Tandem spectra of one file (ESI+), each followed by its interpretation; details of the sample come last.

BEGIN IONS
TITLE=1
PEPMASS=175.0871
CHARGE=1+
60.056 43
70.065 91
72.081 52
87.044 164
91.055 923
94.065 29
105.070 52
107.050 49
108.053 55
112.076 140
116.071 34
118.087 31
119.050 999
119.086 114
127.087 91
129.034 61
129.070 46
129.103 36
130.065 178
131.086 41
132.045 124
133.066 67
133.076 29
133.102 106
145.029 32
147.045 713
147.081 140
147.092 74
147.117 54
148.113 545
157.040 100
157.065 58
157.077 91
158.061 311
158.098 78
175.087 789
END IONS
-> Composition C10H11N2O+; not identified further. (p = 0.91). Energy setting: 30.
Annotated peaks: 70.065: C4H8N+; 91.055: C7H7+ (loss of C3H4N2O); 105.070: C8H9+ (loss of C2H2N2O); 107.050: C7H7O+ (loss of C3H4N2); 119.050: C8H7O+ (loss of C2H4N2); 119.086: C9H11+ (loss of CN2O); 129.034: C9H5O+ (loss of CH6N2); 130.065: C9H8N+ (loss of CH3NO); 132.045: C8H6NO+ (loss of C2H5N); 133.066: C9H9O+ (loss of CH2N2); 147.092: C9H11N2+ (loss of CO); 157.077: C10H9N2+ (loss of H2O); 158.061: C10H8NO+ (loss of NH3); 175.087: C10H11N2O+ (precursor)

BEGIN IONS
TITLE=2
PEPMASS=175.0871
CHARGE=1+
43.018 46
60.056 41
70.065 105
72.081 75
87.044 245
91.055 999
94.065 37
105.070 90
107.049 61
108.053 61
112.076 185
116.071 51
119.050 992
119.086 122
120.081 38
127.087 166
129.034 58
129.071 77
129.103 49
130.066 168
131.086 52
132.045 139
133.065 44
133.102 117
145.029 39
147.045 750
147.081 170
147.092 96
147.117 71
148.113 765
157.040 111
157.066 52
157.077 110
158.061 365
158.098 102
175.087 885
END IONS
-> Composition C10H11N2O+; not identified further. (p = 0.91). Energy setting: 30.
Annotated peaks: 43.018: C2H3O+; 70.065: C4H8N+; 91.055: C7H7+ (loss of C3H4N2O); 105.070: C8H9+ (loss of C2H2N2O); 107.049: C7H7O+ (loss of C3H4N2); 119.050: C8H7O+ (loss of C2H4N2); 119.086: C9H11+ (loss of CN2O); 129.034: C9H5O+ (loss of CH6N2); 130.066: C9H8N+ (loss of CH3NO); 132.045: C8H6NO+ (loss of C2H5N); 133.065: C9H9O+ (loss of CH2N2); 147.092: C9H11N2+ (loss of CO); 157.077: C10H9N2+ (loss of H2O); 158.061: C10H8NO+ (loss of NH3); 175.087: C10H11N2O+ (precursor)

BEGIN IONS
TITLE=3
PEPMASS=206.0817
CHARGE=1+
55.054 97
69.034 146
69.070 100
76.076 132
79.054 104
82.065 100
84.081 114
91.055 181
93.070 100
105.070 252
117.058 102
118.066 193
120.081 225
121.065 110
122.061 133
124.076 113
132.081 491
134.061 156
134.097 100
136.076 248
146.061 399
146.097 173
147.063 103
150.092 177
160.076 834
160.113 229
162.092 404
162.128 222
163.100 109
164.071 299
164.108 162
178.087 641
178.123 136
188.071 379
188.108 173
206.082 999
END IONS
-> Composition C11H12NO3+; not identified further. (p = 1.00). Energy setting: 50.
Annotated peaks: 55.054: C4H7+; 69.034: C4H5O+; 69.070: C5H9+; 79.054: C6H7+; 82.065: C5H8N+; 91.055: C7H7+; 93.070: C7H9+; 105.070: C8H9+; 117.058: C8H7N+•; 118.066: C8H8N+ (loss of C3H4O3); 120.081: C8H10N+ (loss of C3H2O3); 121.065: C8H9O+ (loss of C3H3NO2); 122.061: C7H8NO+ (loss of C4H4O2); 124.076: C7H10NO+ (loss of C4H2O2); 132.081: C9H10N+ (loss of C2H2O3); 134.061: C8H8NO+ (loss of C3H4O2); 134.097: C9H12N+ (loss of C2O3); 136.076: C8H10NO+ (loss of C3H2O2); 146.061: C9H8NO+ (loss of C2H4O2); 150.092: C9H12NO+ (loss of C2O2); 160.076: C10H10NO+ (loss of CH2O2); 162.092: C10H12NO+ (loss of CO2); 164.071: C9H10NO2+ (loss of C2H2O); 178.087: C10H12NO2+ (loss of CO); 188.071: C11H10NO2+ (loss of H2O); 206.082: C11H12NO3+ (precursor)

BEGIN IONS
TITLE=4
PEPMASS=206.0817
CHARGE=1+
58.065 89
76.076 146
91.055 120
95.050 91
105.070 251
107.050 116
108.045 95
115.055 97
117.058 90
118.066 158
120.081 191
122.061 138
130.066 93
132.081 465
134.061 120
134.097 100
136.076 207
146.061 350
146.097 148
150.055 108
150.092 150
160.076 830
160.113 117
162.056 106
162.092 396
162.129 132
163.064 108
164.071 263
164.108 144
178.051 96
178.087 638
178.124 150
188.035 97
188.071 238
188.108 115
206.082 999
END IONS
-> Composition C11H12NO3+; not identified further. (p = 1.00). Energy setting: 50.
Annotated peaks: 58.065: C3H8N+; 91.055: C7H7+; 95.050: C6H7O+; 105.070: C8H9+; 107.050: C7H7O+ (loss of C4H5NO2); 108.045: C6H6NO+ (loss of C5H6O2); 115.055: C9H7+ (loss of C2H5NO3); 117.058: C8H7N+•; 118.066: C8H8N+ (loss of C3H4O3); 120.081: C8H10N+ (loss of C3H2O3); 122.061: C7H8NO+ (loss of C4H4O2); 130.066: C9H8N+ (loss of C2H4O3); 132.081: C9H10N+ (loss of C2H2O3); 134.061: C8H8NO+ (loss of C3H4O2); 134.097: C9H12N+ (loss of C2O3); 136.076: C8H10NO+ (loss of C3H2O2); 146.061: C9H8NO+ (loss of C2H4O2); 150.055: C8H8NO2+ (loss of C3H4O); 150.092: C9H12NO+ (loss of C2O2); 160.076: C10H10NO+ (loss of CH2O2); 162.056: C9H8NO2+ (loss of C2H4O); 162.092: C10H12NO+ (loss of CO2); 163.064: C9H9NO2+•; 164.071: C9H10NO2+ (loss of C2H2O); 178.051: C9H8NO3+ (loss of C2H4); 178.087: C10H12NO2+ (loss of CO); 188.071: C11H10NO2+ (loss of H2O); 206.082: C11H12NO3+ (precursor)

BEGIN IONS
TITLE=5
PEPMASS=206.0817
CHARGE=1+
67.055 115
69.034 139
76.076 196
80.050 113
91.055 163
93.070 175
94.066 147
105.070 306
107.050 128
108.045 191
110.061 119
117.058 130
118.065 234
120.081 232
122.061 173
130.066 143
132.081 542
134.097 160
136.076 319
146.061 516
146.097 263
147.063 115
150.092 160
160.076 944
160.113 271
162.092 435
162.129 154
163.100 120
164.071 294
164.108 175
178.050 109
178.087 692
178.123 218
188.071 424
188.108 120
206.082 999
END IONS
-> Composition C11H12NO3+; not identified further. (p = 1.00). Energy setting: 50.
Annotated peaks: 67.055: C5H7+; 69.034: C4H5O+; 80.050: C5H6N+; 91.055: C7H7+; 93.070: C7H9+; 94.066: C6H8N+; 105.070: C8H9+; 107.050: C7H7O+ (loss of C4H5NO2); 108.045: C6H6NO+ (loss of C5H6O2); 110.061: C6H8NO+ (loss of C5H4O2); 117.058: C8H7N+•; 118.065: C8H8N+ (loss of C3H4O3); 120.081: C8H10N+ (loss of C3H2O3); 122.061: C7H8NO+ (loss of C4H4O2); 130.066: C9H8N+ (loss of C2H4O3); 132.081: C9H10N+ (loss of C2H2O3); 134.097: C9H12N+ (loss of C2O3); 136.076: C8H10NO+ (loss of C3H2O2); 146.061: C9H8NO+ (loss of C2H4O2); 150.092: C9H12NO+ (loss of C2O2); 160.076: C10H10NO+ (loss of CH2O2); 162.092: C10H12NO+ (loss of CO2); 164.071: C9H10NO2+ (loss of C2H2O); 178.050: C9H8NO3+ (loss of C2H4); 178.087: C10H12NO2+ (loss of CO); 188.071: C11H10NO2+ (loss of H2O); 206.082: C11H12NO3+ (precursor)

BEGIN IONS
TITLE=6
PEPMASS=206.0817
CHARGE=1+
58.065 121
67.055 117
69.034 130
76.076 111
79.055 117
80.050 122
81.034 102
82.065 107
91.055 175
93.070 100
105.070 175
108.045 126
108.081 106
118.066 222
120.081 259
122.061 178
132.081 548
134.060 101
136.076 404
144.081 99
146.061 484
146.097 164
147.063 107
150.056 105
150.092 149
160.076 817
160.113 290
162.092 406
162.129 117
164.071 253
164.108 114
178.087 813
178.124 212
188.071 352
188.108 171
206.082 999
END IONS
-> Composition C11H12NO3+; not identified further. (p = 1.00). Energy setting: 50.
Annotated peaks: 58.065: C3H8N+; 67.055: C5H7+; 69.034: C4H5O+; 79.055: C6H7+; 80.050: C5H6N+; 81.034: C5H5O+; 82.065: C5H8N+; 91.055: C7H7+; 93.070: C7H9+; 105.070: C8H9+; 108.045: C6H6NO+ (loss of C5H6O2); 108.081: C7H10N+ (loss of C4H2O3); 118.066: C8H8N+ (loss of C3H4O3); 120.081: C8H10N+ (loss of C3H2O3); 122.061: C7H8NO+ (loss of C4H4O2); 132.081: C9H10N+ (loss of C2H2O3); 134.060: C8H8NO+ (loss of C3H4O2); 136.076: C8H10NO+ (loss of C3H2O2); 144.081: C10H10N+ (loss of CH2O3); 146.061: C9H8NO+ (loss of C2H4O2); 150.056: C8H8NO2+ (loss of C3H4O); 150.092: C9H12NO+ (loss of C2O2); 160.076: C10H10NO+ (loss of CH2O2); 162.092: C10H12NO+ (loss of CO2); 164.071: C9H10NO2+ (loss of C2H2O); 178.087: C10H12NO2+ (loss of CO); 188.071: C11H10NO2+ (loss of H2O); 206.082: C11H12NO3+ (precursor)

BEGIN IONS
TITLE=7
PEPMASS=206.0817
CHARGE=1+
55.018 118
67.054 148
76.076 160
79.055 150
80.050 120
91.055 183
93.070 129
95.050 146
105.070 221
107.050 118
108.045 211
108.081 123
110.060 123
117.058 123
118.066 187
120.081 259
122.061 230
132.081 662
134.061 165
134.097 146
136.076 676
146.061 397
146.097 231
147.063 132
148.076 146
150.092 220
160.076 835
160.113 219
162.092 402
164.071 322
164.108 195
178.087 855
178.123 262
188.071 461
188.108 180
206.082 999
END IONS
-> Composition C11H12NO3+; not identified further. (p = 1.00). Energy setting: 50.
Annotated peaks: 55.018: C3H3O+; 67.054: C5H7+; 79.055: C6H7+; 80.050: C5H6N+; 91.055: C7H7+; 93.070: C7H9+; 95.050: C6H7O+; 105.070: C8H9+; 107.050: C7H7O+ (loss of C4H5NO2); 108.045: C6H6NO+ (loss of C5H6O2); 108.081: C7H10N+ (loss of C4H2O3); 110.060: C6H8NO+ (loss of C5H4O2); 117.058: C8H7N+•; 118.066: C8H8N+ (loss of C3H4O3); 120.081: C8H10N+ (loss of C3H2O3); 122.061: C7H8NO+ (loss of C4H4O2); 132.081: C9H10N+ (loss of C2H2O3); 134.061: C8H8NO+ (loss of C3H4O2); 134.097: C9H12N+ (loss of C2O3); 136.076: C8H10NO+ (loss of C3H2O2); 146.061: C9H8NO+ (loss of C2H4O2); 148.076: C9H10NO+ (loss of C2H2O2); 150.092: C9H12NO+ (loss of C2O2); 160.076: C10H10NO+ (loss of CH2O2); 162.092: C10H12NO+ (loss of CO2); 164.071: C9H10NO2+ (loss of C2H2O); 178.087: C10H12NO2+ (loss of CO); 188.071: C11H10NO2+ (loss of H2O); 206.082: C11H12NO3+ (precursor)

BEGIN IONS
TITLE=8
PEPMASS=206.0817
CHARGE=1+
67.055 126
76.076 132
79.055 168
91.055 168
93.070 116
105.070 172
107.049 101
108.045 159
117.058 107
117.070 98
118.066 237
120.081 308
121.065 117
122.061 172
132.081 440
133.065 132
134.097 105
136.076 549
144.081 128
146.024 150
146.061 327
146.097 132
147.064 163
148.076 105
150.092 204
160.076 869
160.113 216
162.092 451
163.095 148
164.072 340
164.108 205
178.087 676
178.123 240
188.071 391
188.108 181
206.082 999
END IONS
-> Composition C11H12NO3+; not identified further. (p = 1.00). Energy setting: 50.
Annotated peaks: 67.055: C5H7+; 79.055: C6H7+; 91.055: C7H7+; 93.070: C7H9+; 105.070: C8H9+; 107.049: C7H7O+ (loss of C4H5NO2); 108.045: C6H6NO+ (loss of C5H6O2); 117.058: C8H7N+•; 117.070: C9H9+ (loss of C2H3NO3); 118.066: C8H8N+ (loss of C3H4O3); 120.081: C8H10N+ (loss of C3H2O3); 121.065: C8H9O+ (loss of C3H3NO2); 122.061: C7H8NO+ (loss of C4H4O2); 132.081: C9H10N+ (loss of C2H2O3); 133.065: C9H9O+ (loss of C2H3NO2); 134.097: C9H12N+ (loss of C2O3); 136.076: C8H10NO+ (loss of C3H2O2); 144.081: C10H10N+ (loss of CH2O3); 146.061: C9H8NO+ (loss of C2H4O2); 148.076: C9H10NO+ (loss of C2H2O2); 150.092: C9H12NO+ (loss of C2O2); 160.076: C10H10NO+ (loss of CH2O2); 162.092: C10H12NO+ (loss of CO2); 164.072: C9H10NO2+ (loss of C2H2O); 178.087: C10H12NO2+ (loss of CO); 188.071: C11H10NO2+ (loss of H2O); 206.082: C11H12NO3+ (precursor)

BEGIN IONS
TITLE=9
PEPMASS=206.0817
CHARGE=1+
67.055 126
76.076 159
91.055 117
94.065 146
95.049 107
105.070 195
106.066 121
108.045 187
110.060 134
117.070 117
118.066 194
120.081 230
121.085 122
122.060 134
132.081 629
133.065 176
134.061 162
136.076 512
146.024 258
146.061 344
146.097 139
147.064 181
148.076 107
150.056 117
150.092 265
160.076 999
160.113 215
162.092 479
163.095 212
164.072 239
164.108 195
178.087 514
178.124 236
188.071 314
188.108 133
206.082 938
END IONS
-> Composition C11H12NO3+; not identified further. (p = 1.00). Energy setting: 50.
Annotated peaks: 67.055: C5H7+; 91.055: C7H7+; 94.065: C6H8N+; 95.049: C6H7O+; 105.070: C8H9+; 106.066: C7H8N+; 108.045: C6H6NO+ (loss of C5H6O2); 110.060: C6H8NO+ (loss of C5H4O2); 117.070: C9H9+ (loss of C2H3NO3); 118.066: C8H8N+ (loss of C3H4O3); 120.081: C8H10N+ (loss of C3H2O3); 122.060: C7H8NO+ (loss of C4H4O2); 132.081: C9H10N+ (loss of C2H2O3); 133.065: C9H9O+ (loss of C2H3NO2); 134.061: C8H8NO+ (loss of C3H4O2); 136.076: C8H10NO+ (loss of C3H2O2); 146.061: C9H8NO+ (loss of C2H4O2); 148.076: C9H10NO+ (loss of C2H2O2); 150.056: C8H8NO2+ (loss of C3H4O); 150.092: C9H12NO+ (loss of C2O2); 160.076: C10H10NO+ (loss of CH2O2); 162.092: C10H12NO+ (loss of CO2); 164.072: C9H10NO2+ (loss of C2H2O); 178.087: C10H12NO2+ (loss of CO); 188.071: C11H10NO2+ (loss of H2O); 206.082: C11H12NO3+ (precursor)

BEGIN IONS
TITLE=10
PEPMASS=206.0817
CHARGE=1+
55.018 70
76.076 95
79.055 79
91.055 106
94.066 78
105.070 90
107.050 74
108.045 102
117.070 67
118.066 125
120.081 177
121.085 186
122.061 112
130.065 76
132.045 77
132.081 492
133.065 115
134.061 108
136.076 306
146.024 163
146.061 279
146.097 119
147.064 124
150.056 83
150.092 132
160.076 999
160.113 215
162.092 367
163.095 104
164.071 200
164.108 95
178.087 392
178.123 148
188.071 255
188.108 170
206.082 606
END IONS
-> Composition C11H12NO3+; not identified further. (p = 1.00). Energy setting: 50.
Annotated peaks: 55.018: C3H3O+; 79.055: C6H7+; 91.055: C7H7+; 94.066: C6H8N+; 105.070: C8H9+; 107.050: C7H7O+ (loss of C4H5NO2); 108.045: C6H6NO+ (loss of C5H6O2); 117.070: C9H9+ (loss of C2H3NO3); 118.066: C8H8N+ (loss of C3H4O3); 120.081: C8H10N+ (loss of C3H2O3); 122.061: C7H8NO+ (loss of C4H4O2); 130.065: C9H8N+ (loss of C2H4O3); 132.045: C8H6NO+ (loss of C3H6O2); 132.081: C9H10N+ (loss of C2H2O3); 133.065: C9H9O+ (loss of C2H3NO2); 134.061: C8H8NO+ (loss of C3H4O2); 136.076: C8H10NO+ (loss of C3H2O2); 146.061: C9H8NO+ (loss of C2H4O2); 150.056: C8H8NO2+ (loss of C3H4O); 150.092: C9H12NO+ (loss of C2O2); 160.076: C10H10NO+ (loss of CH2O2); 162.092: C10H12NO+ (loss of CO2); 164.071: C9H10NO2+ (loss of C2H2O); 178.087: C10H12NO2+ (loss of CO); 188.071: C11H10NO2+ (loss of H2O); 206.082: C11H12NO3+ (precursor)

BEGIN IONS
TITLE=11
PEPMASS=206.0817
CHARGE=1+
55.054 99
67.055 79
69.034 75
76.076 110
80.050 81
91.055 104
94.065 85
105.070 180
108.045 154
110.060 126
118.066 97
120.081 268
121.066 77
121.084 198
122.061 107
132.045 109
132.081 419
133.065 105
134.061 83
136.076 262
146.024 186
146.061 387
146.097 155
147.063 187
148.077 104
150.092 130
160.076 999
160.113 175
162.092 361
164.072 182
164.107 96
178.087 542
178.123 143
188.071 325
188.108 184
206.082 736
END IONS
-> Composition C11H12NO3+; not identified further. (p = 1.00). Energy setting: 50.
Annotated peaks: 55.054: C4H7+; 67.055: C5H7+; 69.034: C4H5O+; 80.050: C5H6N+; 91.055: C7H7+; 94.065: C6H8N+; 105.070: C8H9+; 108.045: C6H6NO+ (loss of C5H6O2); 110.060: C6H8NO+ (loss of C5H4O2); 118.066: C8H8N+ (loss of C3H4O3); 120.081: C8H10N+ (loss of C3H2O3); 121.066: C8H9O+ (loss of C3H3NO2); 122.061: C7H8NO+ (loss of C4H4O2); 132.045: C8H6NO+ (loss of C3H6O2); 132.081: C9H10N+ (loss of C2H2O3); 133.065: C9H9O+ (loss of C2H3NO2); 134.061: C8H8NO+ (loss of C3H4O2); 136.076: C8H10NO+ (loss of C3H2O2); 146.061: C9H8NO+ (loss of C2H4O2); 148.077: C9H10NO+ (loss of C2H2O2); 150.092: C9H12NO+ (loss of C2O2); 160.076: C10H10NO+ (loss of CH2O2); 162.092: C10H12NO+ (loss of CO2); 164.072: C9H10NO2+ (loss of C2H2O); 178.087: C10H12NO2+ (loss of CO); 188.071: C11H10NO2+ (loss of H2O); 206.082: C11H12NO3+ (precursor)

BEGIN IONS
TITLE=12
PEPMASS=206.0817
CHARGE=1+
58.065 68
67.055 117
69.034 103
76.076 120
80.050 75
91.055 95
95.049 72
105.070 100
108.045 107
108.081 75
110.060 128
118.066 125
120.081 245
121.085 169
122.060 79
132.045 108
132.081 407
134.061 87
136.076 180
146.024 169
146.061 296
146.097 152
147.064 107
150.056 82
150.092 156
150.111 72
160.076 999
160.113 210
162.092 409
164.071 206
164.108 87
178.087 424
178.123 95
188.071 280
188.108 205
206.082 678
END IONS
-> Composition C11H12NO3+; not identified further. (p = 1.00). Energy setting: 50.
Annotated peaks: 58.065: C3H8N+; 67.055: C5H7+; 69.034: C4H5O+; 80.050: C5H6N+; 91.055: C7H7+; 95.049: C6H7O+; 105.070: C8H9+; 108.045: C6H6NO+ (loss of C5H6O2); 108.081: C7H10N+ (loss of C4H2O3); 110.060: C6H8NO+ (loss of C5H4O2); 118.066: C8H8N+ (loss of C3H4O3); 120.081: C8H10N+ (loss of C3H2O3); 122.060: C7H8NO+ (loss of C4H4O2); 132.045: C8H6NO+ (loss of C3H6O2); 132.081: C9H10N+ (loss of C2H2O3); 134.061: C8H8NO+ (loss of C3H4O2); 136.076: C8H10NO+ (loss of C3H2O2); 146.061: C9H8NO+ (loss of C2H4O2); 150.056: C8H8NO2+ (loss of C3H4O); 150.092: C9H12NO+ (loss of C2O2); 160.076: C10H10NO+ (loss of CH2O2); 162.092: C10H12NO+ (loss of CO2); 164.071: C9H10NO2+ (loss of C2H2O); 178.087: C10H12NO2+ (loss of CO); 188.071: C11H10NO2+ (loss of H2O); 206.082: C11H12NO3+ (precursor)

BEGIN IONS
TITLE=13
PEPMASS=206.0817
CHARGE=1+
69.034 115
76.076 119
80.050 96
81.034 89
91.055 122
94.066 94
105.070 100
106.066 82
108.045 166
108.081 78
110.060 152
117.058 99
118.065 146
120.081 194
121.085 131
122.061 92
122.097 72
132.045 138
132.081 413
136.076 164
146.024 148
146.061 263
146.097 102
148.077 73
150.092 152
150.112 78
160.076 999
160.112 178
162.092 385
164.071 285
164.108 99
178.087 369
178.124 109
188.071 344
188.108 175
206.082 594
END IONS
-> Composition C11H12NO3+; not identified further. (p = 1.00). Energy setting: 50.
Annotated peaks: 69.034: C4H5O+; 80.050: C5H6N+; 81.034: C5H5O+; 91.055: C7H7+; 94.066: C6H8N+; 105.070: C8H9+; 106.066: C7H8N+; 108.045: C6H6NO+ (loss of C5H6O2); 108.081: C7H10N+ (loss of C4H2O3); 110.060: C6H8NO+ (loss of C5H4O2); 118.065: C8H8N+ (loss of C3H4O3); 120.081: C8H10N+ (loss of C3H2O3); 122.061: C7H8NO+ (loss of C4H4O2); 122.097: C8H12N+ (loss of C3O3); 132.045: C8H6NO+ (loss of C3H6O2); 132.081: C9H10N+ (loss of C2H2O3); 136.076: C8H10NO+ (loss of C3H2O2); 146.061: C9H8NO+ (loss of C2H4O2); 148.077: C9H10NO+ (loss of C2H2O2); 150.092: C9H12NO+ (loss of C2O2); 160.076: C10H10NO+ (loss of CH2O2); 162.092: C10H12NO+ (loss of CO2); 164.071: C9H10NO2+ (loss of C2H2O); 178.087: C10H12NO2+ (loss of CO); 188.071: C11H10NO2+ (loss of H2O); 206.082: C11H12NO3+ (precursor)

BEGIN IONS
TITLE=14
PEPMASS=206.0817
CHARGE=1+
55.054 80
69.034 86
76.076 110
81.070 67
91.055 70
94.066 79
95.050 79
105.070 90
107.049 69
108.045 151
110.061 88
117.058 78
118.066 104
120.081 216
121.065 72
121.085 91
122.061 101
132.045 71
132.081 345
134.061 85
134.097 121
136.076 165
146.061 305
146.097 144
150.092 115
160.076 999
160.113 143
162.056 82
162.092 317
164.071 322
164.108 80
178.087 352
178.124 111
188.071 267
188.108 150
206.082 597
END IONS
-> Composition C11H12NO3+; not identified further. (p = 1.00). Energy setting: 50.
Annotated peaks: 55.054: C4H7+; 69.034: C4H5O+; 81.070: C6H9+; 91.055: C7H7+; 94.066: C6H8N+; 95.050: C6H7O+; 105.070: C8H9+; 107.049: C7H7O+ (loss of C4H5NO2); 108.045: C6H6NO+ (loss of C5H6O2); 110.061: C6H8NO+ (loss of C5H4O2); 118.066: C8H8N+ (loss of C3H4O3); 120.081: C8H10N+ (loss of C3H2O3); 121.065: C8H9O+ (loss of C3H3NO2); 122.061: C7H8NO+ (loss of C4H4O2); 132.045: C8H6NO+ (loss of C3H6O2); 132.081: C9H10N+ (loss of C2H2O3); 134.061: C8H8NO+ (loss of C3H4O2); 134.097: C9H12N+ (loss of C2O3); 136.076: C8H10NO+ (loss of C3H2O2); 146.061: C9H8NO+ (loss of C2H4O2); 150.092: C9H12NO+ (loss of C2O2); 160.076: C10H10NO+ (loss of CH2O2); 162.056: C9H8NO2+ (loss of C2H4O); 162.092: C10H12NO+ (loss of CO2); 164.071: C9H10NO2+ (loss of C2H2O); 178.087: C10H12NO2+ (loss of CO); 188.071: C11H10NO2+ (loss of H2O); 206.082: C11H12NO3+ (precursor)

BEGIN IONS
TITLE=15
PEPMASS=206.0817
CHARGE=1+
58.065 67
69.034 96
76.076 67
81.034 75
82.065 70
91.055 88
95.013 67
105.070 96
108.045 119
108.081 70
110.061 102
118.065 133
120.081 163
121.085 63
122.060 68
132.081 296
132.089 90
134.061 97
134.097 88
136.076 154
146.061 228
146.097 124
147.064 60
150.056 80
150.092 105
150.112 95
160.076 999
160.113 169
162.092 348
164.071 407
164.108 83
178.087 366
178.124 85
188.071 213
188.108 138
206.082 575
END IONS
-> Composition C11H12NO3+; not identified further. (p = 1.00). Energy setting: 50.
Annotated peaks: 58.065: C3H8N+; 69.034: C4H5O+; 81.034: C5H5O+; 82.065: C5H8N+; 91.055: C7H7+; 95.013: C5H3O2+; 105.070: C8H9+; 108.045: C6H6NO+ (loss of C5H6O2); 108.081: C7H10N+ (loss of C4H2O3); 110.061: C6H8NO+ (loss of C5H4O2); 118.065: C8H8N+ (loss of C3H4O3); 120.081: C8H10N+ (loss of C3H2O3); 122.060: C7H8NO+ (loss of C4H4O2); 132.081: C9H10N+ (loss of C2H2O3); 134.061: C8H8NO+ (loss of C3H4O2); 134.097: C9H12N+ (loss of C2O3); 136.076: C8H10NO+ (loss of C3H2O2); 146.061: C9H8NO+ (loss of C2H4O2); 150.056: C8H8NO2+ (loss of C3H4O); 150.092: C9H12NO+ (loss of C2O2); 160.076: C10H10NO+ (loss of CH2O2); 162.092: C10H12NO+ (loss of CO2); 164.071: C9H10NO2+ (loss of C2H2O); 178.087: C10H12NO2+ (loss of CO); 188.071: C11H10NO2+ (loss of H2O); 206.082: C11H12NO3+ (precursor)

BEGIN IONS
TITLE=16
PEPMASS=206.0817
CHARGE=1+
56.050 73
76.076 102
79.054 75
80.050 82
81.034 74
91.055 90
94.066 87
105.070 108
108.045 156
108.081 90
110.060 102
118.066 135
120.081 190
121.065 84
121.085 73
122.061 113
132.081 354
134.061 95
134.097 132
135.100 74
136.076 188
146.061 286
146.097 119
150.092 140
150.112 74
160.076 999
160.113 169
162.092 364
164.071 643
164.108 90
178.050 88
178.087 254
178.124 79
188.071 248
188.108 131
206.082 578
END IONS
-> C11H12NO3+; most likely C11H11NO3 as [M+H]+. No structure assigned. (p = 0.81). Energy setting: 50.
Annotated peaks: 56.050: C3H6N+; 79.054: C6H7+; 80.050: C5H6N+; 81.034: C5H5O+; 91.055: C7H7+; 94.066: C6H8N+; 105.070: C8H9+; 108.045: C6H6NO+ (loss of C5H6O2); 108.081: C7H10N+ (loss of C4H2O3); 110.060: C6H8NO+ (loss of C5H4O2); 118.066: C8H8N+ (loss of C3H4O3); 120.081: C8H10N+ (loss of C3H2O3); 121.065: C8H9O+ (loss of C3H3NO2); 122.061: C7H8NO+ (loss of C4H4O2); 132.081: C9H10N+ (loss of C2H2O3); 134.061: C8H8NO+ (loss of C3H4O2); 134.097: C9H12N+ (loss of C2O3); 136.076: C8H10NO+ (loss of C3H2O2); 146.061: C9H8NO+ (loss of C2H4O2); 150.092: C9H12NO+ (loss of C2O2); 160.076: C10H10NO+ (loss of CH2O2); 162.092: C10H12NO+ (loss of CO2); 164.071: C9H10NO2+ (loss of C2H2O); 178.050: C9H8NO3+ (loss of C2H4); 178.087: C10H12NO2+ (loss of CO); 188.071: C11H10NO2+ (loss of H2O); 206.082: C11H12NO3+ (precursor)

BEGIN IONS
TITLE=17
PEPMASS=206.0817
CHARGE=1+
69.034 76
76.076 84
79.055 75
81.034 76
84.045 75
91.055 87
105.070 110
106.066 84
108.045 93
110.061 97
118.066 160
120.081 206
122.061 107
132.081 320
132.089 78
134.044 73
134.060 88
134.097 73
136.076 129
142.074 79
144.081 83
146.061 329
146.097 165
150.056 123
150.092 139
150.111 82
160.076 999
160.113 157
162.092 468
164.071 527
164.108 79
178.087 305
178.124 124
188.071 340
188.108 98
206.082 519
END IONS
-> Composition C11H12NO3+; not identified further. (p = 1.00). Energy setting: 50.
Annotated peaks: 69.034: C4H5O+; 79.055: C6H7+; 81.034: C5H5O+; 84.045: C4H6NO+; 91.055: C7H7+; 105.070: C8H9+; 106.066: C7H8N+; 108.045: C6H6NO+ (loss of C5H6O2); 110.061: C6H8NO+ (loss of C5H4O2); 118.066: C8H8N+ (loss of C3H4O3); 120.081: C8H10N+ (loss of C3H2O3); 122.061: C7H8NO+ (loss of C4H4O2); 132.081: C9H10N+ (loss of C2H2O3); 134.060: C8H8NO+ (loss of C3H4O2); 134.097: C9H12N+ (loss of C2O3); 136.076: C8H10NO+ (loss of C3H2O2); 144.081: C10H10N+ (loss of CH2O3); 146.061: C9H8NO+ (loss of C2H4O2); 150.056: C8H8NO2+ (loss of C3H4O); 150.092: C9H12NO+ (loss of C2O2); 160.076: C10H10NO+ (loss of CH2O2); 162.092: C10H12NO+ (loss of CO2); 164.071: C9H10NO2+ (loss of C2H2O); 178.087: C10H12NO2+ (loss of CO); 188.071: C11H10NO2+ (loss of H2O); 206.082: C11H12NO3+ (precursor)

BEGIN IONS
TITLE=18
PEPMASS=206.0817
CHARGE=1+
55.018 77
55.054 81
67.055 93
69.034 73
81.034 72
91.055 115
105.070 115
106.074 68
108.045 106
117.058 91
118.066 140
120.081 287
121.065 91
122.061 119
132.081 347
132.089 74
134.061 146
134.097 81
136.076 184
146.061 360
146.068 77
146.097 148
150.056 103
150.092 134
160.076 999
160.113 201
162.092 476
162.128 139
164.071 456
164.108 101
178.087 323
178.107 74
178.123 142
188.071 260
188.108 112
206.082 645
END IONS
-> C11H12NO3+; most likely C11H11NO3 as [M+H]+. No structure assigned. (p = 0.81). Energy setting: 50.
Annotated peaks: 55.018: C3H3O+; 55.054: C4H7+; 67.055: C5H7+; 69.034: C4H5O+; 81.034: C5H5O+; 91.055: C7H7+; 105.070: C8H9+; 108.045: C6H6NO+ (loss of C5H6O2); 118.066: C8H8N+ (loss of C3H4O3); 120.081: C8H10N+ (loss of C3H2O3); 121.065: C8H9O+ (loss of C3H3NO2); 122.061: C7H8NO+ (loss of C4H4O2); 132.081: C9H10N+ (loss of C2H2O3); 134.061: C8H8NO+ (loss of C3H4O2); 134.097: C9H12N+ (loss of C2O3); 136.076: C8H10NO+ (loss of C3H2O2); 146.061: C9H8NO+ (loss of C2H4O2); 150.056: C8H8NO2+ (loss of C3H4O); 150.092: C9H12NO+ (loss of C2O2); 160.076: C10H10NO+ (loss of CH2O2); 162.092: C10H12NO+ (loss of CO2); 164.071: C9H10NO2+ (loss of C2H2O); 178.087: C10H12NO2+ (loss of CO); 188.071: C11H10NO2+ (loss of H2O); 206.082: C11H12NO3+ (precursor)

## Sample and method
Mass spectrometer: Thermo Orbitrap Exploris 480
Material: feces
Extract: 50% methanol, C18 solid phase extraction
Clinical group: healthy control
Sample metadata: chromatography: Reversed phase; CORTECS UPLC T3 (50 x 2.1mm, 1.6um); sample source: Fecal sample; condition: Control
Data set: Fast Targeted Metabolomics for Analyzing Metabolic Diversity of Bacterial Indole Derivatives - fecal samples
